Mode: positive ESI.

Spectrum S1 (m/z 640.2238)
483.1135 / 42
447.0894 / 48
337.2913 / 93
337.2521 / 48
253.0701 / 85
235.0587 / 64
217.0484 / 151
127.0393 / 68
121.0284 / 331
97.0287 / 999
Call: Ion C29H38NO15+, likely [M+NH4]+ of C29H34O15; structure open. Confidence 0.97. RT 6.5 min.
Peak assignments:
483.1135 = C21H23O13+ (C8H15NO2 lost)
337.2521 = C24H33O+
253.0701 = C12H13O6+
127.0393 = C6H7O3+
121.0284 = C7H5O2+
97.0287 = C5H5O2+
Structure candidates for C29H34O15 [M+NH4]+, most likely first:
O=C(O)CC(=O)OCC1OC(OCCc2ccccc2)C(OC2OCC(O)(COC(=O)c3ccc(O)cc3)C2O)C(O)C1O (in silico), p=0.13
CCc1ccc(OC2OC(COC(=O)CC(=O)O)C(O)C(O)C2OC2OCC(O)(COC(=O)c3ccc(O)cc3)C2O)cc1 (in silico), p=0.03
something else, p=0.84

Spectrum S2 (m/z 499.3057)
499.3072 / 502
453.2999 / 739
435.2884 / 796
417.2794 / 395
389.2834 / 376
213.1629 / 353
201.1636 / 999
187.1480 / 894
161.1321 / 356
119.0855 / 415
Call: Composition C30H43O6+; not identified further. Confidence 1.00. RT 5.6 min.
Peak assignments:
499.3072 = precursor
453.2999 = C29H41O4+ (CH2O2 lost)
435.2884 = C29H39O3+ (CH2O2 + H2O lost)
417.2794 = C29H37O2+ (CH6O4 lost)
389.2834 = C28H37O+ (C2H6O5 lost)
213.1629 = C16H21+
201.1636 = C15H21+
187.1480 = C14H19+
161.1321 = C12H17+
119.0855 = C9H11+

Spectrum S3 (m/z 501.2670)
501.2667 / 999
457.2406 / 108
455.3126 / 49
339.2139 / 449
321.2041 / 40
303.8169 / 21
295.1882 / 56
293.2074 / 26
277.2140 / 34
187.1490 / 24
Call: Ion C23H42NaO10+, likely [M+Na]+ of C23H42O10; structure open. Confidence 0.95. RT 5.8 min.
Peak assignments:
501.2667 = precursor
457.2406 = C21H38NaO9+ (C2H4O lost)
339.2139 = C17H32NaO5+ (C6H10O5 lost)
321.2041 = C17H30NaO4+ (C6H12O6 lost)
295.1882 = C15H28NaO4+
277.2140 = C16H30NaO2+
187.1490 = C14H19+

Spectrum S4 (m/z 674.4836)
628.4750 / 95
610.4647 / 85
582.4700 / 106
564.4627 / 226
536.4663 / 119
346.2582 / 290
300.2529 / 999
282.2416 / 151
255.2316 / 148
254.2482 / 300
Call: No confident match or formula. RT 7.2 min.

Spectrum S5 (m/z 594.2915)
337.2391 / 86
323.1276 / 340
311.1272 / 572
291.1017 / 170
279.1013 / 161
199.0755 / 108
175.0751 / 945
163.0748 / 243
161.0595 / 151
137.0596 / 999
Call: Ion C30H44NO11+, likely [M+NH4]+ of C30H40O11; structure open. Confidence 0.97. RT 6.7 min.
Peak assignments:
323.1276 = C20H19O4+
311.1272 = C19H19O4+
291.1017 = C19H15O3+
279.1013 = C18H15O3+
199.0755 = C13H11O2+
175.0751 = C11H11O2+
163.0748 = C10H11O2+
161.0595 = C10H9O2+
137.0596 = C8H9O2+
Structure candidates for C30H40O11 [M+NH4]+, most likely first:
CCCCOCC=Cc1cc(OC)c2c(c1)C(CO)C(c1ccc(OC3OC(CO)C(O)C(O)C3O)c(OC)c1)O2 (in silico), p=0.12
something else, p=0.88

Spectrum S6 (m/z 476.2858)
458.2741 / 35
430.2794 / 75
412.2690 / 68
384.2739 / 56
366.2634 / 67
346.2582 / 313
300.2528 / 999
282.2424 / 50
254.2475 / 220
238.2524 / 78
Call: Ion C23H42NO9+, likely [M+H]+ of C23H41NO9; structure open. Confidence 0.86. RT 6.6 min.
Peak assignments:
430.2794 = C22H40NO7+ (CH2O2 lost)
412.2690 = C22H38NO6+ (CH2O2 + H2O lost)
384.2739 = C21H38NO5+ (C2H4O4 lost)
366.2634 = C21H36NO4+ (C2H6O5 lost)
346.2582 = C18H36NO5+ (C5H6O4 lost)
300.2528 = C17H34NO3+ (C6H8O6 lost)
282.2424 = C17H32NO2+ (C6H10O7 lost)
254.2475 = C16H32NO+
238.2524 = C16H32N+

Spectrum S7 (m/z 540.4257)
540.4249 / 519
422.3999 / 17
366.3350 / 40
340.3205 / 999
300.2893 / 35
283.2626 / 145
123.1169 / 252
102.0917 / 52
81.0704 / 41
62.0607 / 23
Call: Composition C31H58NO6+; not identified further. Class: Fatty Acyls. Confidence 0.99. RT 7.6 min.
Peak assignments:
540.4249 = precursor
340.3205 = C21H42NO2+
283.2626 = C18H35O2+
123.1169 = C9H15+
102.0917 = C5H12NO+
81.0704 = C6H9+

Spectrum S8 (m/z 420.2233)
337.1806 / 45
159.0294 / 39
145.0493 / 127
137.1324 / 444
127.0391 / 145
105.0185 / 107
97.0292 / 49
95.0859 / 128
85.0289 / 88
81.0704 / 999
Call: Ion C19H34NO9+, likely [M+NH4]+ of C19H30O9; structure open. Confidence 0.98. RT 6.0 min.
Peak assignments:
145.0493 = C6H9O4+
137.1324 = C10H17+
127.0391 = C6H7O3+
105.0185 = C3H5O4+
97.0292 = C5H5O2+
95.0859 = C7H11+
85.0289 = C4H5O2+
81.0704 = C6H9+
Structure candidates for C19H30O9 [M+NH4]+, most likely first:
C=CC(C)(CCC=C(C)C)OC1OC(COC(=O)CC(=O)O)C(O)C(O)C1O, p=0.44
CC(C)=CCCC(C)=CCOC1OC(COC(=O)CC(=O)O)C(O)C(O)C1O, p=0.33
something else, p=0.23

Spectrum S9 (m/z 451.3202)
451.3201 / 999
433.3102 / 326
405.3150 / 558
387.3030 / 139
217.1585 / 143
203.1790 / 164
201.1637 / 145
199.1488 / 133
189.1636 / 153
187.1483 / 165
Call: Level 3: C30H42O3 | [M+H]+ | Dysolenticin B or isomer | CC(C)=CC1C=C(C2CCC3(C)C4=CCC5C(C)(C)C(=O)CCC5(C)C4CCC23C)C(=O)O1. RT 5.5 min.
Peak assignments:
451.3201 = precursor
433.3102 = C30H41O2+ (H2O lost)
405.3150 = C29H41O+ (CH2O2 lost)
217.1585 = C15H21O+
203.1790 = C15H23+
201.1637 = C15H21+
199.1488 = C15H19+
189.1636 = C14H21+
187.1483 = C14H19+

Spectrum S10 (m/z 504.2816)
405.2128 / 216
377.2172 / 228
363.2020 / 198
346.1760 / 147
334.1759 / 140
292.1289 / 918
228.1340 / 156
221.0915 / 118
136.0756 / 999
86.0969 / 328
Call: Ion C25H38N5O6+, likely [M+H]+ of C25H37N5O6; structure open. Class: Carboxylic acids and derivatives. Confidence 1.00. RT 5.8 min.
Peak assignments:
405.2128 = C20H29N4O5+ (C5H9NO lost)
363.2020 = C18H27N4O4+ (C7H11NO2 lost)
346.1760 = C18H24N3O4+ (C7H14N2O2 lost)
334.1759 = C17H24N3O4+ (C8H14N2O2 lost)
292.1289 = C14H18N3O4+
228.1340 = C10H18N3O3+
221.0915 = C11H13N2O3+
136.0756 = C8H10NO+
86.0969 = C5H12N+

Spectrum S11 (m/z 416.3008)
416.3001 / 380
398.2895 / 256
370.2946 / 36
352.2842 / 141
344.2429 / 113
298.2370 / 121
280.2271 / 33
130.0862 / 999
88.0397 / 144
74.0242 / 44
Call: Ion C22H42NO6+, likely [M+H]+ of C22H41NO6; structure open. Class: Carboxylic acids and derivatives. Confidence 0.77. RT 6.3 min.
Peak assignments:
416.3001 = precursor
398.2895 = C22H40NO5+ (H2O lost)
352.2842 = C21H38NO3+ (CH2O2 + H2O lost)
344.2429 = C18H34NO5+ (C4H8O lost)
298.2370 = C17H32NO3+ (C5H10O3 lost)
130.0862 = C6H12NO2+
88.0397 = C3H6NO2+
74.0242 = C2H4NO2+

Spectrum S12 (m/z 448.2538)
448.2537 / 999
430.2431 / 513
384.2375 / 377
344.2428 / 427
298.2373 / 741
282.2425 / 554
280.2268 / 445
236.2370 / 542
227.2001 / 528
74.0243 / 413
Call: Composition C21H38NO9+; not identified further. Class: Carboxylic acids and derivatives. Confidence 0.97. RT 5.5 min.
Peak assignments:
448.2537 = precursor
430.2431 = C21H36NO8+ (H2O lost)
384.2375 = C20H34NO6+ (CH2O2 + H2O lost)
344.2428 = C18H34NO5+ (C3H4O4 lost)
298.2373 = C17H32NO3+ (C4H6O6 lost)
282.2425 = C17H32NO2+ (C4H6O7 lost)
280.2268 = C17H30NO2+ (C4H8O7 lost)
236.2370 = C16H30N+
227.2001 = C14H27O2+
74.0243 = C2H4NO2+

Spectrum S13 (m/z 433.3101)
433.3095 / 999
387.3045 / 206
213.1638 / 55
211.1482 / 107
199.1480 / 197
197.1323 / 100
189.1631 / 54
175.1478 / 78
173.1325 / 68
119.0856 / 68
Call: Composition C30H41O2+; not identified further. Confidence 0.99. RT 5.4 min.
Peak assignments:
433.3095 = precursor
387.3045 = C29H39+ (CH2O2 lost)
213.1638 = C16H21+
211.1482 = C16H19+
199.1480 = C15H19+
197.1323 = C15H17+
189.1631 = C14H21+
175.1478 = C13H19+
173.1325 = C13H17+
119.0856 = C9H11+

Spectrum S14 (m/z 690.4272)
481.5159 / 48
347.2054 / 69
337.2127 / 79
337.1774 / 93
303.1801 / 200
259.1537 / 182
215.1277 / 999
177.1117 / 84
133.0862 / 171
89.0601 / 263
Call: Ion C31H64NO15+, likely [M+NH4]+ of C31H60O15; structure open. Confidence 0.95. RT 5.8 min.
Peak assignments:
303.1801 = C15H27O6+
259.1537 = C13H23O5+
215.1277 = C11H19O4+
177.1117 = C8H17O4+
133.0862 = C6H13O3+
89.0601 = C4H9O2+
Structure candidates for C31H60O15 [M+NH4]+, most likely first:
O=C(O)CCCCCCCC(=O)OCCOCCOCCOCCOCCOCCOCCOCCOCCOCCOCCO (in silico), p=0.20
something else, p=0.80

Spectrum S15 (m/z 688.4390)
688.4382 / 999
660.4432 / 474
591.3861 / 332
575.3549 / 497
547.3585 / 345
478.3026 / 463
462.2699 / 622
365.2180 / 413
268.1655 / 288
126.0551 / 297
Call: Ion C35H58N7O7+, likely [M+H]+ of C35H57N7O7; structure open. Class: Carboxylic acids and derivatives. Confidence 1.00. RT 6.1 min.
Peak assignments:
688.4382 = precursor
660.4432 = C34H58N7O6+ (CO lost)
591.3861 = C30H51N6O6+ (C5H7NO lost)
575.3549 = C29H47N6O6+ (C6H11NO lost)
478.3026 = C24H40N5O5+
462.2699 = C23H36N5O5+
365.2180 = C18H29N4O4+
268.1655 = C13H22N3O3+
126.0551 = C6H8NO2+

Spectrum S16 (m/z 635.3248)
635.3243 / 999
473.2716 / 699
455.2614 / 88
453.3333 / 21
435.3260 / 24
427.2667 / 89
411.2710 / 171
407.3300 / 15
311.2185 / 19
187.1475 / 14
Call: Ion C28H52NaO14+, likely [M+Na]+ of C28H52O14; structure open. Confidence 0.92. RT 5.5 min.
Peak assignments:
635.3243 = precursor
473.2716 = C22H42NaO9+ (C6H10O5 lost)
455.2614 = C22H40NaO8+ (C6H12O6 lost)
427.2667 = C21H40NaO7+
411.2710 = C21H40NaO6+
Structure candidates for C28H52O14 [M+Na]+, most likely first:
CC(CCCCCCCCCCCC(CC(=O)O)OC1OC(CO)C(O)C(O)C1O)OC1OC(CO)C(O)C(O)C1O (in silico), p=0.06
O=C(O)C(O)CCCCCCCCCCCCCCOC1OC(CO)C(OC2OC(CO)C(O)C(O)C2O)C(O)C1O, p=0.05
O=C(O)CCCCCCCCCCCCCC(O)COC1OC(CO)C(OC2OC(CO)C(O)C(O)C2O)C(O)C1O, p=0.04
something else, p=0.85

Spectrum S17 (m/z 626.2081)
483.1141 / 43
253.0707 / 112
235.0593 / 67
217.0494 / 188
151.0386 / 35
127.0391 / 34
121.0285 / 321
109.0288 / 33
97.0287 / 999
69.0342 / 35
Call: Ion C28H36NO15+, likely [M+NH4]+ of C28H32O15; structure open. Confidence 0.97. RT 6.3 min.
Peak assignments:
483.1141 = C21H23O13+ (C7H13NO2 lost)
253.0707 = C12H13O6+
235.0593 = C12H11O5+
217.0494 = C12H9O4+
121.0285 = C7H5O2+
97.0287 = C5H5O2+
Structure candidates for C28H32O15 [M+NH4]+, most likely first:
O=C(O)CC(=O)OCC1OC(OCc2ccccc2)C(OC2OCC(O)(COC(=O)c3ccc(O)cc3)C2O)C(O)C1O (in silico), p=0.15
something else, p=0.85

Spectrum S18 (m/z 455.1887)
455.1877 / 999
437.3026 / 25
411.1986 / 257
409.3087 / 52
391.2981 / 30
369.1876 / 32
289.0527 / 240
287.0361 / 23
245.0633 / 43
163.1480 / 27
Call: Ion C20H32NaO10+, likely [M+Na]+ of C20H32O10; structure open. Confidence 0.90. RT 5.6 min.
Peak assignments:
455.1877 = precursor
411.1986 = C19H32NaO8+ (CO2 lost)
369.1876 = C17H30NaO7+ (C3H2O3 lost)
289.0527 = C9H14NaO9+ (C11H18O lost)
245.0633 = C8H14NaO7+
163.1480 = C12H19+

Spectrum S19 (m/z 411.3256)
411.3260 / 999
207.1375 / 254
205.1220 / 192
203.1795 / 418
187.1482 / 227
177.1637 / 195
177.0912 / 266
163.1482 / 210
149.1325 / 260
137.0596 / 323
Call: Composition C28H43O2+; not identified further. Confidence 0.99. RT 5.6 min.
Peak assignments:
411.3260 = precursor
207.1375 = C13H19O2+
205.1220 = C13H17O2+
203.1795 = C15H23+
187.1482 = C14H19+
177.1637 = C13H21+
177.0912 = C11H13O2+
163.1482 = C12H19+
149.1325 = C11H17+
137.0596 = C8H9O2+

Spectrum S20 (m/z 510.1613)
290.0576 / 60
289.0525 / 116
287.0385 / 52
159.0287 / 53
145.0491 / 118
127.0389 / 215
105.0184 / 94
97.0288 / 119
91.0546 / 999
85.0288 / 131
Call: Ion C23H28NO12+, likely [M+NH4]+ of C23H24O12; structure open. Confidence 0.98. RT 6.1 min.
Peak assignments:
159.0287 = C6H7O5+
145.0491 = C6H9O4+
127.0389 = C6H7O3+
105.0184 = C3H5O4+
97.0288 = C5H5O2+
91.0546 = C7H7+
85.0288 = C4H5O2+

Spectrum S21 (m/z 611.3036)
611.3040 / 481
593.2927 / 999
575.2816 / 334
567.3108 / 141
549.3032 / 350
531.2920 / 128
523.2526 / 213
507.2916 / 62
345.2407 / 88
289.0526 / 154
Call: Ion C29H48NaO12+, likely [M+Na]+ of C29H48O12; structure open. Class: Prenol lipids. Confidence 0.96. RT 5.5 min.
Peak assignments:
611.3040 = precursor
593.2927 = C29H46NaO11+ (H2O lost)
549.3032 = C28H46NaO9+ (CH2O3 lost)
531.2920 = C28H44NaO8+ (CH4O4 lost)
507.2916 = C26H44NaO8+ (C3H4O4 lost)
345.2407 = C20H34NaO3+
289.0526 = C9H14NaO9+

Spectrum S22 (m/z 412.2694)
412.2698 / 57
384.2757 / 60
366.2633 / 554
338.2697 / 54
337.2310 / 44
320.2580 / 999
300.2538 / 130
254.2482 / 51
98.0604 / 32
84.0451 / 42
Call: Composition C22H38NO6+; not identified further. Class: Carboxylic acids and derivatives. Confidence 0.99. RT 6.4 min.
Peak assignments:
412.2698 = precursor
384.2757 = C21H38NO5+ (CO lost)
366.2633 = C21H36NO4+ (CH2O2 lost)
338.2697 = C20H36NO3+ (C2H2O3 lost)
320.2580 = C20H34NO2+ (C2H4O4 lost)
300.2538 = C17H34NO3+ (C5H4O3 lost)
254.2482 = C16H32NO+ (C6H6O5 lost)
84.0451 = C4H6NO+

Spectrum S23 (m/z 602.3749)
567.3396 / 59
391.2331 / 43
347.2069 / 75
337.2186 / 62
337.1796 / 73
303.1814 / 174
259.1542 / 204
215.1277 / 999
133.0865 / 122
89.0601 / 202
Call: Ion C27H56NO13+, likely [M+NH4]+ of C27H52O13; structure open. Confidence 0.96. RT 5.7 min.
Peak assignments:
259.1542 = C13H23O5+
215.1277 = C11H19O4+
133.0865 = C6H13O3+
89.0601 = C4H9O2+
Structure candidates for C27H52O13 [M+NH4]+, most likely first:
O=C(O)CCCCCCCC(=O)OCCOCCOCCOCCOCCOCCOCCOCCOCCO (in silico), p=0.15
O=C(CCCCCCCC(=O)OCCOCCOCCOCCOCCO)OCCOCCOCCOCCO (in silico), p=0.07
something else, p=0.78

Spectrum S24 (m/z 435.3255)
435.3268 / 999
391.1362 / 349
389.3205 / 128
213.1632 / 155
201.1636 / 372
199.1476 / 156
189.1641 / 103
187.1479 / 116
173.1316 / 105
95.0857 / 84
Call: Composition C30H43O2+; not identified further. Class: Prenol lipids. Confidence 1.00. RT 5.4 min.
Peak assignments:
435.3268 = precursor
389.3205 = C29H41+ (CH2O2 lost)
213.1632 = C16H21+
201.1636 = C15H21+
199.1476 = C15H19+
189.1641 = C14H21+
187.1479 = C14H19+
173.1316 = C13H17+
95.0857 = C7H11+
Structure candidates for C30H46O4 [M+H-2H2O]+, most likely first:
Gypsogenin, CC1(C)CCC2(C(=O)O)CCC3(C)C(=CCC4C5(C)CCC(O)C(C)(C=O)C5CCC43C)C2C1, p=0.30
3-Oxopomolic acid, CC1CCC2(C(=O)O)CCC3(C)C(=CCC4C5(C)CCC(=O)C(C)(C)C5CCC43C)C2C1(C)O, p=0.04
something else, p=0.66

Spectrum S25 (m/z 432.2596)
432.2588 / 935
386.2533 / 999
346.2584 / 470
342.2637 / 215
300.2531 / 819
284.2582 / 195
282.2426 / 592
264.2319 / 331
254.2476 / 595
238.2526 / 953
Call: Ion C21H38NO8+, likely [M+H]+ of C21H37NO8; structure open. Class: Carboxylic acids and derivatives. Confidence 0.94. RT 5.8 min.
Peak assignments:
432.2588 = precursor
386.2533 = C20H36NO6+ (CH2O2 lost)
346.2584 = C18H36NO5+ (C3H2O3 lost)
342.2637 = C19H36NO4+ (C2H2O4 lost)
300.2531 = C17H34NO3+ (C4H4O5 lost)
284.2582 = C17H34NO2+ (C4H4O6 lost)
282.2426 = C17H32NO2+ (C4H6O6 lost)
264.2319 = C17H30NO+ (C4H8O7 lost)
254.2476 = C16H32NO+ (C5H6O7 lost)
238.2526 = C16H32N+ (C5H6O8 lost)

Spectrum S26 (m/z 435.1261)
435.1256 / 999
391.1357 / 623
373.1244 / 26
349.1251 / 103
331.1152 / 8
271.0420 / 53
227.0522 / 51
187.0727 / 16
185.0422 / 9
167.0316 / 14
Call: Ion C19H24NaO10+, likely [M+Na]+ of C19H24O10; structure open. Confidence 0.98. RT 5.5 min.
Peak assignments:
435.1256 = precursor
391.1357 = C18H24NaO8+ (CO2 lost)
349.1251 = C16H22NaO7+ (C3H2O3 lost)
271.0420 = C9H12NaO8+ (C10H12O2 lost)
227.0522 = C8H12NaO6+
Structure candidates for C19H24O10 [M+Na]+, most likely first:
C=CCc1ccc(OC2OC(COC(=O)CC(=O)O)C(O)C(O)C2O)c(OC)c1, p=0.45
something else, p=0.55

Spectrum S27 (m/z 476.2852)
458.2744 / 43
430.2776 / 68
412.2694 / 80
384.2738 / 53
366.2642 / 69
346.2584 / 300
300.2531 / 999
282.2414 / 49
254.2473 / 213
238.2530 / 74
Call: Composition C23H42NO9+; not identified further. Class: Carboxylic acids and derivatives. Confidence 0.95. RT 5.8 min.
Peak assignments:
458.2744 = C23H40NO8+ (H2O lost)
412.2694 = C22H38NO6+ (CH2O2 + H2O lost)
384.2738 = C21H38NO5+ (C2H4O4 lost)
366.2642 = C21H36NO4+ (C2H6O5 lost)
346.2584 = C18H36NO5+ (C5H6O4 lost)
300.2531 = C17H34NO3+ (C6H8O6 lost)
254.2473 = C16H32NO+
238.2530 = C16H32N+

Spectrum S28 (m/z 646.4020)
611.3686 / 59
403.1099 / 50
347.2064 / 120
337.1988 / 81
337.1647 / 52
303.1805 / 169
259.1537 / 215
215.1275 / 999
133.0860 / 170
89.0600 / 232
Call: Ion C29H60NO14+, likely [M+NH4]+ of C29H56O14; structure open. Confidence 0.96. RT 5.8 min.
Peak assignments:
347.2064 = C17H31O7+
337.1647 = C18H25O6+
303.1805 = C15H27O6+
259.1537 = C13H23O5+
215.1275 = C11H19O4+
133.0860 = C6H13O3+
89.0600 = C4H9O2+
Structure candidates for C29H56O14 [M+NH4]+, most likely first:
O=C(O)CCCCCCCC(=O)OCCOCCOCCOCCOCCOCCOCCOCCOCCOCCO (in silico), p=0.16
something else, p=0.84

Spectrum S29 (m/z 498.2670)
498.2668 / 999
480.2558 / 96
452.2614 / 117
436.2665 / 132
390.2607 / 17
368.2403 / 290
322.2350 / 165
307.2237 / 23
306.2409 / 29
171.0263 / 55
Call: Ion C23H41NNaO9+, likely [M+Na]+ of C23H41NO9; structure open. Class: Carboxylic acids and derivatives. Confidence 0.99. RT 6.6 min.
Peak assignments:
498.2668 = precursor
480.2558 = C23H39NNaO8+ (H2O lost)
452.2614 = C22H39NNaO7+ (CH2O2 lost)
436.2665 = C22H39NNaO6+ (CH2O3 lost)
390.2607 = C21H37NNaO4+ (C2H4O5 lost)
368.2403 = C18H35NNaO5+ (C5H6O4 lost)
322.2350 = C17H33NNaO3+ (C6H8O6 lost)
307.2237 = C17H32NaO3+ (C6H9NO6 lost)
306.2409 = C17H33NNaO2+ (C6H8O7 lost)
171.0263 = C5H8NaO5+

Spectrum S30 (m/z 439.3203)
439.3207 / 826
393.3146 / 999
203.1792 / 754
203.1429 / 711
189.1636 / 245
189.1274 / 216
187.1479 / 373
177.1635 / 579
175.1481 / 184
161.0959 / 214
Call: Composition C29H43O3+; not identified further. Confidence 1.00. RT 5.5 min.
Peak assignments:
439.3207 = precursor
393.3146 = C28H41O+ (CH2O2 lost)
203.1792 = C15H23+
203.1429 = C14H19O+
189.1636 = C14H21+
189.1274 = C13H17O+
187.1479 = C14H19+
177.1635 = C13H21+
175.1481 = C13H19+
161.0959 = C11H13O+

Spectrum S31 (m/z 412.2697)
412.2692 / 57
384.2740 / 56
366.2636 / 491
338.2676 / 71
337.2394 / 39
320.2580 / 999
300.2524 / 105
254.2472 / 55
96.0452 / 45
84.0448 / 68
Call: Composition C22H38NO6+; not identified further. Class: Carboxylic acids and derivatives. Confidence 0.99. RT 6.0 min.
Peak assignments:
412.2692 = precursor
384.2740 = C21H38NO5+ (CO lost)
366.2636 = C21H36NO4+ (CH2O2 lost)
320.2580 = C20H34NO2+ (C2H4O4 lost)
300.2524 = C17H34NO3+ (C5H4O3 lost)
254.2472 = C16H32NO+ (C6H6O5 lost)
96.0452 = C5H6NO+
84.0448 = C4H6NO+

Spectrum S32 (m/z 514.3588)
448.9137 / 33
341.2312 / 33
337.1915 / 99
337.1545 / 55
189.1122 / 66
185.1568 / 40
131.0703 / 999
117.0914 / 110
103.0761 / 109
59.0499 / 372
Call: Ion C24H52NO10+, likely [M+NH4]+ of C24H48O10; structure open. Confidence 0.96. RT 6.7 min.
Peak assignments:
189.1122 = C9H17O4+
131.0703 = C6H11O3+
117.0914 = C6H13O2+
103.0761 = C5H11O2+
59.0499 = C3H7O+
Structure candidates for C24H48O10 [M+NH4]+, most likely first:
CC(O)COC(C)COC(C)COC(C)COC(C)COC(C)COC(C)COC(C)C(=O)O (in silico), p=0.16
CC(O)COC(C)COC(C)COC(C)C(=O)OC(C)COC(C)COC(C)COC(C)CO, p=0.08
CC(O)COC(C)COC(C)COC(C)COC(C)COC(C)COC(C)COCCC(=O)O, p=0.04
something else, p=0.72

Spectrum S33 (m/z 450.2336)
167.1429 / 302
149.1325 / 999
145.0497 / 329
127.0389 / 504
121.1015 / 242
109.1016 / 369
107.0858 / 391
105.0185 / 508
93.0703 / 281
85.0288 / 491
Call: Ion C20H36NO10+, likely [M+NH4]+ of C20H32O10; structure open. Confidence 0.93. RT 5.7 min.
Peak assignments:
167.1429 = C11H19O+
149.1325 = C11H17+
145.0497 = C6H9O4+
127.0389 = C6H7O3+
121.1015 = C9H13+
109.1016 = C8H13+
107.0858 = C8H11+
105.0185 = C3H5O4+
93.0703 = C7H9+
85.0288 = C4H5O2+

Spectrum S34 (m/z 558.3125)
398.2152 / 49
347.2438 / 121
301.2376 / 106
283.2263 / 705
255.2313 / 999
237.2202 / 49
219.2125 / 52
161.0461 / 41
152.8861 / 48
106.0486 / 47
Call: Unknown. RT 6.1 min.

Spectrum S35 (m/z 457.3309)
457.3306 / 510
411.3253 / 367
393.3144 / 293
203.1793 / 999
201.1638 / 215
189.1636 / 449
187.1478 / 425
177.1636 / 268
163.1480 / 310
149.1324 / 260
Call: Level 3: related to the [M+H]+ ion of Maslinic acid, CC1(C)CCC2(C(=O)O)CCC3(C)C(=CCC4C5(C)CC(O)C(O)C(C)(C)C5CCC43C)C2C1, with -CH4 (-16.0313 Da). Ion C29H45O4+, neutral C29H44O4. The formula is firmer than the structure. RT 5.5 min.
Peak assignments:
457.3306 = precursor
411.3253 = C28H43O2+ (CH2O2 lost)
393.3144 = C28H41O+ (CH2O2 + H2O lost)
203.1793 = C15H23+
201.1638 = C15H21+
189.1636 = C14H21+
187.1478 = C14H19+
177.1636 = C13H21+
163.1480 = C12H19+
149.1324 = C11H17+

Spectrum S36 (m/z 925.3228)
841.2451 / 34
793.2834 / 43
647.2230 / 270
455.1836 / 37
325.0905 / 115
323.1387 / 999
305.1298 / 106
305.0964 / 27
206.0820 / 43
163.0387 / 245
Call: No confident match or formula. RT 5.8 min.

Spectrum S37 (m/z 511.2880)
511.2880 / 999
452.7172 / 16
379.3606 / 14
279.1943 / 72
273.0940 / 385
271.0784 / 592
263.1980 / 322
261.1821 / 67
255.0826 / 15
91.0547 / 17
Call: Unassigned. RT 6.3 min.

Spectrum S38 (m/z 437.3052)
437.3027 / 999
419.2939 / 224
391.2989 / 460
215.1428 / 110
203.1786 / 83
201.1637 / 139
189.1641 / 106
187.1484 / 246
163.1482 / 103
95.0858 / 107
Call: Composition C29H41O3+; not identified further. Confidence 0.99. RT 5.6 min.
Peak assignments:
437.3027 = precursor
419.2939 = C29H39O2+ (H2O lost)
391.2989 = C28H39O+ (CH2O2 lost)
215.1428 = C15H19O+
203.1786 = C15H23+
201.1637 = C15H21+
189.1641 = C14H21+
187.1484 = C14H19+
163.1482 = C12H19+
95.0858 = C7H11+

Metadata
Organism or sample type: Rotheca myricoides
Mass spectrometer: Orbitrap Fusion
Study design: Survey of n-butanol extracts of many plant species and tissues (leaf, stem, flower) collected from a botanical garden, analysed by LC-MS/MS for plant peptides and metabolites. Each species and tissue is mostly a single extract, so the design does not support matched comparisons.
Material: stem
Setting: botanical garden, adult live plants
Project: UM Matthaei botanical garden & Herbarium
